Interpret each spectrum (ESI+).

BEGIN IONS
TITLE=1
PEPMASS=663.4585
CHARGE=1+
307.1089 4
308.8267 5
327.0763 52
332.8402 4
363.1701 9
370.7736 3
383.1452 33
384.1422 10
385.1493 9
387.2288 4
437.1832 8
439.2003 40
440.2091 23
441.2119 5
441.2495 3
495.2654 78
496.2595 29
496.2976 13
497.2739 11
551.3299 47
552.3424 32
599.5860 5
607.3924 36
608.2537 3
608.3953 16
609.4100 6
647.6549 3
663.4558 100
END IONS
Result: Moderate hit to Tris(2,4-di-tert-butylphenyl)phosphate, CC(C)(C)c1ccc(OP(=O)(Oc2ccc(C(C)(C)C)cc2C(C)(C)C)Oc2ccc(C(C)(C)C)cc2C(C)(C)C)c(C(C)(C)C)c1; C42H63O4P as [M+H]+. The formula is firmer than the structure. (Organic acids and derivatives / Organic phosphoric acids and derivatives). Retention time: 9.8 min.
Fragment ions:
  327.0763 = C18H16O4P+
  439.2003 = C26H32O4P+
  440.2091 = C26H33O4P+•
  495.2654 = C30H40O4P+
  551.3299 = C34H48O4P+
  607.3924 = C38H56O4P+ (loss of C4H8)
  663.4558 = C42H64O4P+ precursor

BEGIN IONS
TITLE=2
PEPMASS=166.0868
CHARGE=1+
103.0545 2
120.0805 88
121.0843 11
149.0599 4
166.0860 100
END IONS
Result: [M+H]+ of C9H11NO2: Phenylalanine, NC(Cc1ccccc1)C(=O)O. Class: Carboxylic acids and derivatives. Confidence 0.93. Retention time: 0.9 min.
Structure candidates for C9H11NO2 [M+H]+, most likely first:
  Phenylalanine, NC(Cc1ccccc1)C(=O)O (93%)
  not listed (7%)
Fragment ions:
  120.0805 = C8H10N+ phenylalanine immonium
  149.0599 = C9H9O2+ (loss of NH3)
  166.0860 = C9H12NO2+ precursor

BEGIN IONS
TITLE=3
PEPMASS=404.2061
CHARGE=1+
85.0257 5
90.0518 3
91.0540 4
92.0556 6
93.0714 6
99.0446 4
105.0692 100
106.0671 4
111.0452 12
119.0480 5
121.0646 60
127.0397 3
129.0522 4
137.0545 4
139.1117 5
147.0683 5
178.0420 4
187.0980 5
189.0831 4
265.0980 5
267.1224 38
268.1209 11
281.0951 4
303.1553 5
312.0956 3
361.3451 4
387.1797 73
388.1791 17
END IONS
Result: Ion C22H30NO6+, likely [M+NH4]+ of C22H26O6; structure open. Confidence 0.95. Retention time: 4.8 min.
Structure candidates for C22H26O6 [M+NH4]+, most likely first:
  Cc1ccc(C2OC3COC(c4ccc(C)cc4)OC3C(C(O)CO)O2)cc1 (47%)
  Cc1cccc(C2OC3COC(c4cccc(C)c4)OC3C(C(O)CO)O2)c1 (6%)
  Cc1ccccc1C1OC2COC(c3ccccc3C)OC2C(C(O)CO)O1 (5%)
  Cc1ccc(C2OCC(C3OC(c4ccc(C)cc4)OC3C(O)CO)O2)cc1 (4%)
  not listed (38%)
Fragment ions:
  99.0446 = C5H7O2+
  105.0692 = C8H9+
  111.0452 = C6H7O2+
  119.0480 = C8H7O+
  121.0646 = C8H9O+
  139.1117 = C9H15O+
  267.1224 = C14H19O5+
  387.1797 = C22H27O6+ (loss of NH3)

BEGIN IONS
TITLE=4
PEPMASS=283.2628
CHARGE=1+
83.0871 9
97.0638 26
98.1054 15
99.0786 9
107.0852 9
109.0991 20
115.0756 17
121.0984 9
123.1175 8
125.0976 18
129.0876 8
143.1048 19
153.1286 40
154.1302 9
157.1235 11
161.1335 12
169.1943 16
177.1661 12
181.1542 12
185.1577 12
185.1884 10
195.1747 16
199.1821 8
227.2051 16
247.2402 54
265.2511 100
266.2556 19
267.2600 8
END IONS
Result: Ion formula C18H35O2+; adduct and structure open. Class: Fatty Acyls. Confidence 1.00. Retention time: 7.6 min.
Structure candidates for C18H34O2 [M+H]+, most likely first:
  5-tetradecyloxolan-2-one, CCCCCCCCCCCCCCC1CCC(=O)O1 (10%)
  not listed (90%)
Fragment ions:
  97.0638 = C6H9O+
  107.0852 = C8H11+
  115.0756 = C6H11O2+
  123.1175 = C9H15+
  169.1943 = C12H25+
  185.1884 = C12H25O+ (loss of C6H10O)
  195.1747 = C13H23O+ (loss of C5H12O)
  247.2402 = C18H31+ (loss of 2 H2O)
  265.2511 = C18H33O+ (loss of H2O)

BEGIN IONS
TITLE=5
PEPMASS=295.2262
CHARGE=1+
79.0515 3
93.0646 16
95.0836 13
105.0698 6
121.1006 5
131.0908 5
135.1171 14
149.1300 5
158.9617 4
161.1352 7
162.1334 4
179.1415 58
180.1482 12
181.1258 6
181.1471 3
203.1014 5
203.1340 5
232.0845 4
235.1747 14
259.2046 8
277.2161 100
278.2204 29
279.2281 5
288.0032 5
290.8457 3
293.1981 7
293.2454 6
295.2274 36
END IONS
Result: Ion C18H31O3+, likely [M+H]+ of C18H30O3; structure open. Confidence 0.95. Retention time: 6.1 min.
Fragment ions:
  105.0698 = C8H9+
  121.1006 = C9H13+
  135.1171 = C10H15+
  179.1415 = C12H19O+
  259.2046 = C18H27O+ (loss of 2 H2O)
  277.2161 = C18H29O2+ (loss of H2O)
  295.2274 = C18H31O3+ precursor

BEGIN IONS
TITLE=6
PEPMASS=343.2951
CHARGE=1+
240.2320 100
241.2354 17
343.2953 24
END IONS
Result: Ion formula C19H39N2O3+; adduct and structure open. Class: Carboxylic acids and derivatives. Confidence 0.99. Retention time: 4.7 min.
Fragment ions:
  240.2320 = C15H30NO+
  343.2953 = C19H39N2O3+ precursor

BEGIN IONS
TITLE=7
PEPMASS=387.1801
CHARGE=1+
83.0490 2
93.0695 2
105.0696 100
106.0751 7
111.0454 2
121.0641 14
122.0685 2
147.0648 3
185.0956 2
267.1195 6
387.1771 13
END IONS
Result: Ion C22H27O6+, likely [M+H]+ of C22H26O6; structure open. Confidence 0.91. Retention time: 4.8 min.
Structure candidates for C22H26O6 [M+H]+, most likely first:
  Cc1ccc(C2OC3COC(c4ccc(C)cc4)OC3C(C(O)CO)O2)cc1 (51%)
  Cc1ccc(C2OCC(C3OC(c4ccc(C)cc4)OC3C(O)CO)O2)cc1 (5%)
  Cc1ccc(C2OCC(C(O)C(O)C3COC(c4ccc(C)cc4)O3)O2)cc1 (4%)
  not listed (40%)
Fragment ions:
  105.0696 = C8H9+
  121.0641 = C8H9O+
  387.1771 = C22H27O6+ precursor

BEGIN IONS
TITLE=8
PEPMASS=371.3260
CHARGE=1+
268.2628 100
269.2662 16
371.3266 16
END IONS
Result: Ion formula C21H43N2O3+; adduct and structure open. Confidence 0.99. Retention time: 5.3 min.
Fragment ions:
  268.2628 = C17H34NO+
  371.3266 = C21H43N2O3+ precursor

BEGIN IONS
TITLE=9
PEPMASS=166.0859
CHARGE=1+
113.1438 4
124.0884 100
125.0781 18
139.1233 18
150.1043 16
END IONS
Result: Ion formula C9H12NO2+; adduct and structure open. Confidence 0.99. Retention time: 8.6 min.

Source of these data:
Species: Homo sapiens
Mass spectrometer: maXis
Preparation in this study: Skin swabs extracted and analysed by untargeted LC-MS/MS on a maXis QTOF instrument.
Clinical group: healthy
Material: skin swab
Data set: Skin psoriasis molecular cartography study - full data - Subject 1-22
